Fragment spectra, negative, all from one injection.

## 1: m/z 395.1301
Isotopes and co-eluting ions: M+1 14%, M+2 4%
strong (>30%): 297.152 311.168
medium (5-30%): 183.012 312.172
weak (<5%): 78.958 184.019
No confident match or formula. Retention 1.0 min. CE 35.

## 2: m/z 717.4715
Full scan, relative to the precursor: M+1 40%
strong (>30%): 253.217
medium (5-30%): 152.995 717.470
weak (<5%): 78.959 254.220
phosphatidylglycerol (or its isomer BMP); PG 16:1_16:1; C38H71O10P; [M-H]-. Retention 1.0 min. CE 35.
Peaks: m/z 717.470 precursor; m/z 253.217 C16H29O2-; m/z 152.995 C3H6O5P-

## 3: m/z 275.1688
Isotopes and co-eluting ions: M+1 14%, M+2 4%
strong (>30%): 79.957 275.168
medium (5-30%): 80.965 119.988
Likely formula C14H28O3S ([M-H]-, ion C14H27O3S-). Class: Organic sulfonic acids and derivatives. Estimated probability 1.00. Retention 1.0 min. CE 35.
Peaks: m/z 275.168 precursor; m/z 80.965 HO3S-
Structure candidates for C14H28O3S [M-H]-, most likely first: tetradec-1-ene-1-sulfonic acid, CCCCCCCCCCCCC=CS(=O)(=O)O: 0.44; something else: 0.56

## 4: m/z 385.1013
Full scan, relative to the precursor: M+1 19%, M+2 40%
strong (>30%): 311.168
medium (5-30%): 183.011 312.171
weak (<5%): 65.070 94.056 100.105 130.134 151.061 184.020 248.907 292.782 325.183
No annotation. Retention 1.0 min. CE 35.

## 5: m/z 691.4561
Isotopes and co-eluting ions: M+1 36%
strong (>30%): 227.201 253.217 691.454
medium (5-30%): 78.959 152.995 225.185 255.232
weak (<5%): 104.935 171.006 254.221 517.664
Head-group and chain ions give phosphatidylglycerol (or its isomer BMP): PG 14:0_16:1, C36H69O10P, [M-H]-. Retention 1.0 min. CE 35.
Peaks: m/z 691.454 precursor; m/z 255.232 C16H31O2-; m/z 253.217 C16H29O2-; m/z 227.201 C14H27O2-; m/z 225.185 C14H25O2-; m/z 171.006 C3H8O6P-; m/z 152.995 C3H6O5P-; m/z 78.959 O3P-

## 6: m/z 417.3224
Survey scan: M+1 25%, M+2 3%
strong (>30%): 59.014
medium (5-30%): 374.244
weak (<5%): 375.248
Ion formula C23H45O6-; adduct and structure open. Estimated probability 0.98. Retention 1.1 min. CE 35.
Peaks: m/z 59.014 C2H3O2-

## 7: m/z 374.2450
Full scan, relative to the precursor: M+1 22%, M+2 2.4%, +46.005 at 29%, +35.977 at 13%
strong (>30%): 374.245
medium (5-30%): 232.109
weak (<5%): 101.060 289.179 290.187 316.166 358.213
Ion formula C21H32N3O3-; adduct and structure open. Class: Benzene and substituted derivatives. Estimated probability 0.90. Retention 1.1 min. CE 35.
Peaks: m/z 374.245 precursor; m/z 358.213 C20H28N3O3- loss of CH4; m/z 316.166 C17H22N3O3- loss of C4H10; m/z 290.187 C16H24N3O2- loss of C5H8O; m/z 289.179 C18H25O3- loss of C3H7N3; m/z 232.109 C12H14N3O2-; m/z 101.060 C5H9O2-

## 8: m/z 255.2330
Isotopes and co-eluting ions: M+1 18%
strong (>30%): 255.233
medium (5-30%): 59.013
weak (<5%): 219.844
Ion formula C16H31O2-; adduct and structure open. May be an in-source fragment. Estimated probability 1.00. Retention 1.1 min. CE 35.
Peaks: m/z 255.233 precursor; m/z 59.013 C2H3O2-

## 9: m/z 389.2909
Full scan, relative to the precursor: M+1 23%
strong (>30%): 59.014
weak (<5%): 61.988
Ion formula C21H41O6-; adduct and structure open. Estimated probability 0.98. Retention 1.2 min. CE 35.
Peaks: m/z 59.014 C2H3O2-

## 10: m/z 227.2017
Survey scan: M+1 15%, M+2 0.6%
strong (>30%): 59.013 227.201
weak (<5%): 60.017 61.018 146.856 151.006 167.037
Likely formula C14H28O2 ([M-H]-, ion C14H27O2-). Class: Fatty Acyls. Estimated probability 0.96. Retention 1.2 min. CE 35.
Peaks: m/z 227.201 precursor; m/z 59.013 C2H3O2-
Structure candidates for C14H28O2 [M-H]-, most likely first: Dodecyl acetate, CCCCCCCCCCCCOC(C)=O: 0.45; something else: 0.55

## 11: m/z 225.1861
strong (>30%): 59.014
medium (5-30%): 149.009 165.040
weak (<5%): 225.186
Ion formula C14H25O2-; adduct and structure open. Estimated probability 0.95. Retention 1.2 min. CE 35.
Peaks: m/z 225.186 precursor; m/z 59.014 C2H3O2-

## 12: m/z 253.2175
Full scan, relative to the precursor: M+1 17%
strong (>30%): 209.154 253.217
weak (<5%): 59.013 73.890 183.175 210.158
Ion formula C16H29O2-; adduct and structure open. Estimated probability 1.00. Retention 1.2 min. CE 35.
Peaks: m/z 253.217 precursor; m/z 209.154 C13H21O2- loss of C3H8

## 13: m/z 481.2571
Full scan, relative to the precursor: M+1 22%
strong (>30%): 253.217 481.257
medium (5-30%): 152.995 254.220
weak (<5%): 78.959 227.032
[M-H]- of LPG 16:1, C22H43O9P (rule-based lipid annotation). Retention 1.2 min. CE 35.
Peaks: m/z 481.257 precursor; m/z 253.217 C16H29O2-; m/z 152.995 C3H6O5P-; m/z 78.959 O3P-

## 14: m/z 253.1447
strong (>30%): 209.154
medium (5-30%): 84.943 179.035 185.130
Ion formula C14H21O4-; adduct and structure open. Estimated probability 0.99. Retention 1.2 min. CE 35.
Peaks: m/z 209.154 C13H21O2- loss of CO2
Structure candidates for C14H22O4 [M-H]-, most likely first: C=C1C(=O)OC(CCCCCCCC)C1C(=O)O: 0.12; something else: 0.88

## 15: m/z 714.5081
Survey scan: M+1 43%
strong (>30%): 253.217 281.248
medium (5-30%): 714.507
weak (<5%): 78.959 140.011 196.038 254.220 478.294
[M-H]- of PE 16:1_18:1, C39H74NO8P (rule-based lipid annotation). Retention 1.3 min. CE 35.
Peaks: m/z 714.507 precursor; m/z 281.248 C18H33O2-; m/z 253.217 C16H29O2-

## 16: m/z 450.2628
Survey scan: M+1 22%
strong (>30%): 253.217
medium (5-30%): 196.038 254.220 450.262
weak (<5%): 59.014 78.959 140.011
Fragments are those of a lysophosphatidylethanolamine. Mass fits LPE 16:1, C21H42NO7P, as [M-H]-. Retention 1.3 min. CE 35.
Peaks: m/z 450.262 precursor; m/z 253.217 C16H29O2-; m/z 196.038 C5H11NO5P-; m/z 78.959 O3P-; m/z 59.014 C2H3O2-

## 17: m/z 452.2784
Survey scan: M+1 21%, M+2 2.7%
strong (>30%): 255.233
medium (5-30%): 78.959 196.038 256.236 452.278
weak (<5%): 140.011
lysophosphatidylethanolamine; LPE 16:0; C21H44NO7P; [M-H]-. The spectrum gives chain length, not branching or attachment site. Retention 1.3 min. CE 35.
Peaks: m/z 452.278 precursor; m/z 255.233 C16H31O2-; m/z 196.038 C5H11NO5P-; m/z 78.959 O3P-

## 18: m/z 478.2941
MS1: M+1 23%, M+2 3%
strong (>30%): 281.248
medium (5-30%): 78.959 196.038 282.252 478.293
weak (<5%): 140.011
Fragments are those of a lysophosphatidylethanolamine. Mass fits LPE 18:1, C23H46NO7P, as [M-H]-. Retention 1.3 min. CE 35.
Peaks: m/z 478.293 precursor; m/z 281.248 C18H33O2-; m/z 196.038 C5H11NO5P-; m/z 78.959 O3P-

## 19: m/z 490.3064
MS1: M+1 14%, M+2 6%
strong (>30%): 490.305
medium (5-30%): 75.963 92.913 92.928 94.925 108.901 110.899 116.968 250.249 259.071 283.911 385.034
Unknown. Retention 1.4 min. CE 35.

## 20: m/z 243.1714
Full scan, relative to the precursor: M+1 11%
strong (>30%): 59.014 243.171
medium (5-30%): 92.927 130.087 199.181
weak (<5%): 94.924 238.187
Likely formula C12H24N2O3 ([M-H]-, ion C12H23N2O3-). Estimated probability 0.70. Retention 1.4 min. CE 35.
Peaks: m/z 243.171 precursor; m/z 199.181 C11H23N2O- loss of CO2; m/z 130.087 C6H12NO2-; m/z 59.014 C2H3O2-

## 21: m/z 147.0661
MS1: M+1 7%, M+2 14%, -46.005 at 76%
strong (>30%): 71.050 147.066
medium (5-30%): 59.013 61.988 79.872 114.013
Ion formula C6H11O4-; adduct and structure open. Estimated probability 0.99. Retention 1.5 min. CE 35.
Peaks: m/z 147.066 precursor; m/z 71.050 C4H7O- loss of C2H4O3; m/z 59.013 C2H3O2- loss of C4H8O2

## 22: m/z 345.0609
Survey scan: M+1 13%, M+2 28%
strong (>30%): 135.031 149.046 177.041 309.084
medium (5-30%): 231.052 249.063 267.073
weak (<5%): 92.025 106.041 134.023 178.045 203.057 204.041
Likely formula C12H14N4O6 ([M+Cl]-, ion C12H14ClN4O6-). Estimated probability 0.98. Retention 1.6 min. CE 35.
Peaks: m/z 309.084 C12H13N4O6- loss of HCl; m/z 267.073 C10H11N4O5- loss of C2H3ClO; m/z 249.063 C9H14ClN2O4- loss of C3N2O2; m/z 231.052 C10H7N4O3-; m/z 177.041 C7H5N4O2-; m/z 149.046 C6H5N4O-; m/z 135.031 C5H3N4O-
Structure candidates for C12H14N4O6 [M+Cl]-, most likely first: CC(=O)OCC1OC(n2cnc3c(=O)[nH]cnc32)C(O)C1O: 0.10; something else: 0.90

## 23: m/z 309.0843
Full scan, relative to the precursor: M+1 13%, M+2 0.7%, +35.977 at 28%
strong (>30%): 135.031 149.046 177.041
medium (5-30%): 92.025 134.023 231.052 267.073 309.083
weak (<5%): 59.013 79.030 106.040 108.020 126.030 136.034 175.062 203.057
Ion formula C12H13N4O6-; adduct and structure open. Estimated probability 1.00. Possibly an in-source product of scan 22. Retention 1.6 min. CE 35.
Peaks: m/z 309.083 precursor; m/z 267.073 C10H11N4O5- loss of C2H2O; m/z 231.052 C10H7N4O3- loss of C2H6O3; m/z 177.041 C7H5N4O2-; m/z 149.046 C6H5N4O-; m/z 135.031 C5H3N4O-; m/z 106.040 C5H4N3-; m/z 92.025 C4H2N3-

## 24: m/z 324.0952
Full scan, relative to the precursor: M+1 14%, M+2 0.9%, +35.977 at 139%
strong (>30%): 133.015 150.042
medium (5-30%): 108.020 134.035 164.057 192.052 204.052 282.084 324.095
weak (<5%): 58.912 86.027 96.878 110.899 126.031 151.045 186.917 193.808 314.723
Ion formula C12H14N5O6-; adduct and structure open. Class: Purine nucleosides. Estimated probability 1.00. Retention 2.2 min. CE 35.
Peaks: m/z 324.095 precursor; m/z 282.084 C10H12N5O5- loss of C2H2O; m/z 204.052 C8H6N5O2-; m/z 192.052 C7H6N5O2-; m/z 150.042 C5H4N5O-; m/z 134.035 C6H4N3O-; m/z 126.031 C4H4N3O2-; m/z 108.020 C4H2N3O-

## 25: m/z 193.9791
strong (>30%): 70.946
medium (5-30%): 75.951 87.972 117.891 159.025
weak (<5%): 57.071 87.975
Unknown. Retention 2.3 min. CE 35.

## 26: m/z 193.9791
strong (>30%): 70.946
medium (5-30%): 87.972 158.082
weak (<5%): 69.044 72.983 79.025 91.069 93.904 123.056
No confident match or formula. Retention 2.4 min. CE 35.

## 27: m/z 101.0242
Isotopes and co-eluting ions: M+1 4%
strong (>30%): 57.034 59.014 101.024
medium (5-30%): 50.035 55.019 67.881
Ion formula C4H5O3-; adduct and structure open. Estimated probability 0.99. Retention 2.5 min. CE 35.
Peaks: m/z 101.024 precursor; m/z 59.014 C2H3O2- loss of C2H2O; m/z 57.034 C3H5O- loss of CO2; m/z 55.019 C3H3O- loss of CH2O2

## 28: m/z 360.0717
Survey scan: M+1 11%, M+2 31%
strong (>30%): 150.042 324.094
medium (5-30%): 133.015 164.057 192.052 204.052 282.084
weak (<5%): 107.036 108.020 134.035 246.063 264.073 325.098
Likely formula C12H15N5O6 ([M+Cl]-, ion C12H15ClN5O6-). Class: Purine nucleosides. Estimated probability 0.98. Retention 2.6 min. CE 35.
Peaks: m/z 324.094 C12H14N5O6- loss of HCl; m/z 282.084 C10H12N5O5- loss of C2H3ClO; m/z 204.052 C8H6N5O2-; m/z 192.052 C7H6N5O2-; m/z 164.057 C6H6N5O-; m/z 150.042 C5H4N5O-; m/z 134.035 C6H4N3O-; m/z 108.020 C4H2N3O-
Structure candidates for C12H15N5O6 [M+Cl]-, most likely first: CC(=O)OCC1OC(n2cnc3c(=O)[nH]c(N)nc32)C(O)C1O: 0.18; CC(=O)Nc1nc2c(ncn2C2OC(CO)C(O)C2O)c(=O)[nH]1: 0.06; something else: 0.76

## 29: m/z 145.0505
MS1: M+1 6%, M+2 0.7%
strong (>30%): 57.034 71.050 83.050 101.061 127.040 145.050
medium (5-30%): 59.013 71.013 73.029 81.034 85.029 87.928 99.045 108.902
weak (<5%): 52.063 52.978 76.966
Ion formula C6H9O4-; adduct and structure open. Estimated probability 1.00. Retention 2.6 min. CE 35.
Peaks: m/z 145.050 precursor; m/z 127.040 C6H7O3- loss of H2O; m/z 101.061 C5H9O2- loss of CO2; m/z 99.045 C5H7O2- loss of CH2O2; m/z 85.029 C4H5O2- loss of C2H4O2; m/z 83.050 C5H7O- loss of CH2O3; m/z 81.034 C5H5O- loss of CH2O2 + H2O; m/z 73.029 C3H5O2- loss of C3H4O2; m/z 71.050 C4H7O- loss of C2H2O3; m/z 71.013 C3H3O2- loss of C3H6O2; m/z 59.013 C2H3O2- loss of C4H6O2; m/z 57.034 C3H5O- loss of C3H4O3

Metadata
Sample origin: Vibrio cholerae
Instrument: Thermo Fusion Orbitrap
This injection: method: hilic neg; material: bacterial cells; strain: N16961 background; factor: mutanat; sample source: Bacterial origin
Data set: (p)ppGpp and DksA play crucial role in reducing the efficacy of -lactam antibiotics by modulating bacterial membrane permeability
